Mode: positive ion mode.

{"title": "S1", "precursorCharge": "1+", "precursorMz": 432.2371, "mzs": [80.050, 81.070, 85.065, 93.070, 95.085, 107.086, 109.065, 109.101, 119.085, 121.101, 135.080, 140.070, 142.086, 145.101, 159.117, 175.112, 197.132, 200.143, 230.117, 258.149, 260.164, 275.164, 291.146, 379.190, 397.199, 414.227, 415.212, 432.238], "intensities": [553, 1070, 652, 781, 521, 806, 616, 605, 549, 725, 506, 1383, 541, 629, 625, 519, 515, 5507, 1290, 1044, 688, 543, 531, 692, 1144, 6440, 879, 9999], "label": ["C5H6N+", "C6H9+", "C5H9O+", "C7H9+", "C7H11+", "C8H11+", "C7H9O+", "C8H13+", "C9H11+", "", "C9H11O+", "C7H10NO2+", "C7H12NO2+", "", "C12H15+", "C12H15O+", "C15H17+", "C14H18N+", "C14H16NO2+", "C16H20NO2+", "C16H22NO2+", "C17H23O3+", "", "C24H27O4+ (2 H2O + NH3 lost)", "", "C24H32NO5+ (H2O lost)", "", "C24H34NO6+ (precursor)"]}
-> Ion formula C24H34NO6+; adduct and structure open. Elutes at 484 s.

{"title": "S2", "precursorCharge": "1+", "precursorMz": 293.1741, "mzs": [81.070, 85.065, 93.070, 95.085, 105.070, 107.085, 109.065, 109.101, 119.085, 121.101, 131.085, 133.101, 135.080, 135.116, 145.101, 147.117, 149.096, 159.117, 173.132, 189.127, 201.127, 229.159, 233.153, 247.169, 257.153, 275.163, 275.199, 293.173], "intensities": [2032, 1942, 2575, 3064, 1931, 3073, 2252, 2727, 2783, 2719, 3066, 2666, 2112, 1861, 3083, 2464, 2148, 3161, 2610, 3464, 1817, 2678, 2717, 2517, 2749, 5991, 2795, 9999], "label": ["C6H9+", "C5H9O+", "C7H9+", "C7H11+", "C8H9+", "C8H11+", "C7H9O+", "C8H13+", "C9H11+", "", "C10H11+", "", "C9H11O+", "C10H15+", "", "C11H15+", "C10H13O+", "C12H15+", "C13H17+", "C13H17O+", "C14H17O+ (C3H8O3 lost)", "C16H21O+ (CH2O2 + H2O lost)", "C15H21O2+ (C2H4O2 lost)", "C16H23O2+ (CH2O2 lost)", "C17H21O2+ (2 H2O lost)", "C17H23O3+ (H2O lost)", "", "C17H25O4+ (precursor)"]}
-> Ion formula C17H25O4+; adduct and structure open. Elutes at 484 s.

{"title": "S3", "precursorCharge": "1+", "precursorMz": 414.2997, "mzs": [81.057, 93.070, 94.065, 95.049, 96.081, 98.096, 107.085, 109.065, 121.101, 320.258, 396.289, 414.300], "intensities": [475, 441, 357, 568, 8920, 701, 419, 413, 417, 537, 1795, 9999], "label": ["", "C7H9+", "C6H8N+", "C6H7O+", "C6H10N+", "C6H12N+", "C8H11+", "C7H9O+", "", "C20H34NO2+ (C6H6O lost)", "C26H38NO2+ (H2O lost)", "C26H40NO3+ (precursor)"]}
-> Ion formula C26H40NO3+; adduct and structure open. Elutes at 484 s.
